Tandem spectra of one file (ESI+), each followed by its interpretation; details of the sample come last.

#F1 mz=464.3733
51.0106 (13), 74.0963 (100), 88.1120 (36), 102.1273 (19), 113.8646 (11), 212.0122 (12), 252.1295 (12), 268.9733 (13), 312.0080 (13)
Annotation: The ion is C28H50NO4+. (p = 0.98). tR 1111 s. Energy setting: 30.

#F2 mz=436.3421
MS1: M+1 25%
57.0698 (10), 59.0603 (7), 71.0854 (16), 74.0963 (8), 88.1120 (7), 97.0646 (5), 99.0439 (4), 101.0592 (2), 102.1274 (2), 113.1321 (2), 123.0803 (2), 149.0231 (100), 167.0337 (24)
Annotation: Likely formula C26H42O4 ([M+NH4]+, ion C26H46NO4+). (p = 0.97). tR 1112 s. Energy setting: 30.

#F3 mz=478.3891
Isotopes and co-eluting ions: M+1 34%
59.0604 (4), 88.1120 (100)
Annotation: The ion is C29H52NO4+. (p = 0.94). tR 1112 s. Energy setting: 30.

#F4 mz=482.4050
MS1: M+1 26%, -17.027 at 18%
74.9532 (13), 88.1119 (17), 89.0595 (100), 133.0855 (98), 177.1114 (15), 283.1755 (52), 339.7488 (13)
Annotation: Likely formula C25H52O7 ([M+NH4]+, ion C25H56NO7+). (p = 0.93). tR 1112 s. Energy setting: 30.
Chance of each structure for C25H52O7 [M+NH4]+: CCCCCCCCCCCCCOCCOCCOCCOCCOCCOCCO: 28%; CCCCCCCCCCCC(C)OCCOCCOCCOCCOCCOCCO (in silico): 6%; not listed: 66%

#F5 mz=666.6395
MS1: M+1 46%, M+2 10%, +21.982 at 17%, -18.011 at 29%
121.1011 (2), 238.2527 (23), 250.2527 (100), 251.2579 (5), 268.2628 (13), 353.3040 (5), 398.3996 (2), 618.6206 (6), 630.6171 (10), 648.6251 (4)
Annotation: The ion is C42H84NO4+. (p = 1.00). tR 1112 s. Energy setting: 30.

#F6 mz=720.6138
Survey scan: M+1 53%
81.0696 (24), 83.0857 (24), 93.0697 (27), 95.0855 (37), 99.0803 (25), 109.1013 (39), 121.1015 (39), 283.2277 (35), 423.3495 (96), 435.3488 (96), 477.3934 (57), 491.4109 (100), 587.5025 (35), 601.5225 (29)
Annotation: Level 3: TG 41:3 | C44H78O6 | [M+NH4]+. tR 1113 s. Energy setting: 30.

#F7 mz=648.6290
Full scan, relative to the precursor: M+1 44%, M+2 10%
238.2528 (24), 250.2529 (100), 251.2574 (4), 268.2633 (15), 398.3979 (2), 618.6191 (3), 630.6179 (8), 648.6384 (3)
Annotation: The ion is C42H82NO3+. (p = 1.00). tR 1113 s. Energy setting: 30.

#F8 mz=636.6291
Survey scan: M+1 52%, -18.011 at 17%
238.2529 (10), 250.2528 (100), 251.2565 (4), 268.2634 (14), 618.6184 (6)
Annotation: Likely formula C41H81NO3 ([M+H]+, ion C41H82NO3+). (p = 1.00). tR 1113 s. Energy setting: 30.

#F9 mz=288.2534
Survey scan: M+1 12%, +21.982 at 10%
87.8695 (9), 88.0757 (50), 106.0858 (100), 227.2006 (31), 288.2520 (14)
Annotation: Lauryl diethanolamide, CCCCCCCCCCCC(=O)N(CCO)CCO or a close isomer (C16H33NO3, [M+H]+). (p = 0.99). tR 1114 s. Energy setting: 30.
Chance of each structure for C16H33NO3 [M+H]+: Lauryl diethanolamide, CCCCCCCCCCCC(=O)N(CCO)CCO: 16%; not listed: 84%

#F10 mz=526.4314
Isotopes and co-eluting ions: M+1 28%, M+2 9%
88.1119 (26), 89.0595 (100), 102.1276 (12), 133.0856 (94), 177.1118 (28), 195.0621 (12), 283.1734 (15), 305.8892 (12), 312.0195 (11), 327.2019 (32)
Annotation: The ion is C27H60NO8+. (p = 0.99). tR 1114 s. Energy setting: 30.

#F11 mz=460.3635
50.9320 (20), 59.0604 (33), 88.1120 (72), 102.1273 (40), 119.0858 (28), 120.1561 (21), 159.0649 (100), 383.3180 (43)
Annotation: The ion is C25H50NO6+. (p = 0.96). tR 1114 s. Energy setting: 30.

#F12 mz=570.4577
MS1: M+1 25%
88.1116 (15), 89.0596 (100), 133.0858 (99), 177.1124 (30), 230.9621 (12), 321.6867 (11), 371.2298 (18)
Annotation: Likely formula C29H60O9 ([M+NH4]+, ion C29H64NO9+). (p = 0.94). tR 1114 s. Energy setting: 30.
Chance of each structure for C29H60O9 [M+NH4]+: CCCCCCCCCCCC(C)OCCOCCOCCOCCOCCOCCOCCOCCO: 26%; CCCCCCCCCCCCCOCCOCCOCCOCCOCCOCCOCCOCCO: 14%; CCCCCCCCCCC(CC)OCCOCCOCCOCCOCCOCCOCCOCCO (in silico): 4%; CCCCCCC(CCCCCC)OCCOCCOCCOCCOCCOCCOCCOCCO (in silico): 3%; not listed: 53%

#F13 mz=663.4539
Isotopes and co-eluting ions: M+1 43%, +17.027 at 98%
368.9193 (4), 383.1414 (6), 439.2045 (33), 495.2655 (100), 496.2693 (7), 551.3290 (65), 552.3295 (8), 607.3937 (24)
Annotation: [M+H]+ of Tris(2,4-di-tert-butylphenyl)phosphate (C42H63O4P); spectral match. CC(C)(C)c1ccc(OP(=O)(Oc2ccc(C(C)(C)C)cc2C(C)(C)C)Oc2ccc(C(C)(C)C)cc2C(C)(C)C)c(C(C)(C)C)c1. tR 1114 s. Energy setting: 30.

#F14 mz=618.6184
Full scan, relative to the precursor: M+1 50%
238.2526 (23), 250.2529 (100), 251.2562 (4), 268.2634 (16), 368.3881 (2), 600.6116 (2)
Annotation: The ion is C41H80NO2+. Likely class: Sphingolipids. (p = 1.00). tR 1115 s. Energy setting: 30.

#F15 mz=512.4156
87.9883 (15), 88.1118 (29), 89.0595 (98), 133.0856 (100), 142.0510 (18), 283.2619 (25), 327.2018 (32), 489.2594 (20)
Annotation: The ion is C26H58NO8+. Likely class: Organooxygen compounds. (p = 0.99). tR 1116 s. Energy setting: 30.

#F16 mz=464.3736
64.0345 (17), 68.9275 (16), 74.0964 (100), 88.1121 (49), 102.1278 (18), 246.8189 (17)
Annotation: The ion is C28H50NO4+. (p = 0.98). tR 1117 s. Energy setting: 30.

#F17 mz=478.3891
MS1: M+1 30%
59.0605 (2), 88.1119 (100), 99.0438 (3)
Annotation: The ion is C29H52NO4+. (p = 0.97). tR 1118 s. Energy setting: 30.

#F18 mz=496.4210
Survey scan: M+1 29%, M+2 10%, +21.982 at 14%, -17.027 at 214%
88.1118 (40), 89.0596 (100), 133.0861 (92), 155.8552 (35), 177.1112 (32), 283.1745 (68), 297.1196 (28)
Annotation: The ion is C26H58NO7+. (p = 0.92). tR 1119 s. Energy setting: 30.

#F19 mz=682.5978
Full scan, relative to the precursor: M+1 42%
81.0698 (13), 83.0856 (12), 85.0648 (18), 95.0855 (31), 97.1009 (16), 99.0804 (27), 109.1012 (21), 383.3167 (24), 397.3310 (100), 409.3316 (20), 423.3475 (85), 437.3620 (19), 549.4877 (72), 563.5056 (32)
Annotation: The ion is C41H80NO6+. Likely class: Glycerolipids. (p = 0.96). tR 1119 s. Energy setting: 30.

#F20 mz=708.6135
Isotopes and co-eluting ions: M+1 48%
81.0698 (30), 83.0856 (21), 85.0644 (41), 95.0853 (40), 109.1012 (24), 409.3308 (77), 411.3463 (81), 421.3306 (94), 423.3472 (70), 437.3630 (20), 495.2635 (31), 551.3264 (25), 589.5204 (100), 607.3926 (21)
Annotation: The ion is C43H82NO6+. (p = 0.99). tR 1120 s. Energy setting: 30.

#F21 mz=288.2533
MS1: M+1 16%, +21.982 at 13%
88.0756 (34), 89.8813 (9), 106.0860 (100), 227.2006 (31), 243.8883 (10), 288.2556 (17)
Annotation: Lauryl diethanolamide, CCCCCCCCCCCC(=O)N(CCO)CCO or a close isomer (C16H33NO3, [M+H]+). (p = 0.98). tR 1120 s. Energy setting: 30.
Chance of each structure for C16H33NO3 [M+H]+: Lauryl diethanolamide, CCCCCCCCCCCC(=O)N(CCO)CCO: 16%; not listed: 84%

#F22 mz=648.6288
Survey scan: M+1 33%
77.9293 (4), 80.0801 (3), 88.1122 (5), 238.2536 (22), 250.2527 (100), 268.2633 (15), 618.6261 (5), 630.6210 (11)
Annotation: Likely formula C42H81NO3 ([M+H]+, ion C42H82NO3+). Likely class: Sphingolipids. (p = 0.99). tR 1120 s. Energy setting: 30.

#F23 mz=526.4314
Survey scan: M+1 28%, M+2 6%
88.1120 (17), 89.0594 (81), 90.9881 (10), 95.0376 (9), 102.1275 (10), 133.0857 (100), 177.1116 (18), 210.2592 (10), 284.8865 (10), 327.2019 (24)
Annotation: Likely formula C27H56O8 ([M+NH4]+, ion C27H60NO8+). (p = 0.95). tR 1120 s. Energy setting: 30.
Chance of each structure for C27H56O8 [M+NH4]+: CCCCCCCCCCCCCOCCOCCOCCOCCOCCOCCOCCO: 19%; CCCCCCCCCCCC(C)OCCOCCOCCOCCOCCOCCOCCO (in silico): 10%; not listed: 71%

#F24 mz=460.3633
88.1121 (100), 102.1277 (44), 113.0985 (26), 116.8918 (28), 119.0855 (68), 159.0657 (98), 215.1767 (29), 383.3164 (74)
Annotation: The ion is C25H50NO6+. (p = 0.96). tR 1120 s. Energy setting: 30.

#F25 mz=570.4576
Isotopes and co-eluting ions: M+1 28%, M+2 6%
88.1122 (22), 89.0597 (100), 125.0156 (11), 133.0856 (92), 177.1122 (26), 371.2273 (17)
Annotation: The ion is C29H64NO9+. (p = 0.97). tR 1120 s. Energy setting: 30.

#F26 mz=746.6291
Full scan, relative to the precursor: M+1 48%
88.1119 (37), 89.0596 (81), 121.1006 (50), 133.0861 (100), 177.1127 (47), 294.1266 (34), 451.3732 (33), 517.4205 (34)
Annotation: The ion is C46H84NO6+. Likely class: Glycerolipids. (p = 0.96). tR 1120 s. Energy setting: 30.

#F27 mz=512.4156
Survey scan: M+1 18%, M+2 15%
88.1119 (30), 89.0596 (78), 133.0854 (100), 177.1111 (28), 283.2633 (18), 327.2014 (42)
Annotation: The ion is C26H58NO8+. (p = 0.99). tR 1123 s. Energy setting: 30.

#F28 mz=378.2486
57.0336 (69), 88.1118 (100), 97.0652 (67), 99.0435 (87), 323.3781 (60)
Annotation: The ion is C18H36NO7+. (p = 0.92). tR 1124 s. Energy setting: 30.

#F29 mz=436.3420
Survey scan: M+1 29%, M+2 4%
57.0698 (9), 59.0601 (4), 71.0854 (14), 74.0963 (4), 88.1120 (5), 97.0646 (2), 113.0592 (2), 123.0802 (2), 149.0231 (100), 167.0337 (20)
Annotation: Likely formula C26H42O4 ([M+NH4]+, ion C26H46NO4+). (p = 0.97). tR 1124 s. Energy setting: 30.

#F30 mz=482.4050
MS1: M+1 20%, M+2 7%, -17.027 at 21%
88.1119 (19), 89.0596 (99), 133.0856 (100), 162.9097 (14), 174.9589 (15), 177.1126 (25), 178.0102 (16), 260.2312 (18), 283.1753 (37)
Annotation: Likely formula C25H52O7 ([M+NH4]+, ion C25H56NO7+). (p = 0.92). tR 1124 s. Energy setting: 30.
Chance of each structure for C25H52O7 [M+NH4]+: CCCCCCCCCCCCCOCCOCCOCCOCCOCCOCCO: 28%; CCCCCCCCCCCC(C)OCCOCCOCCOCCOCCOCCO (in silico): 6%; not listed: 66%

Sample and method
Instrument: Thermo Orbitrap ID-X Tribrid
Run type: pooled QC
Method: positive mode lipidomics, C18
Run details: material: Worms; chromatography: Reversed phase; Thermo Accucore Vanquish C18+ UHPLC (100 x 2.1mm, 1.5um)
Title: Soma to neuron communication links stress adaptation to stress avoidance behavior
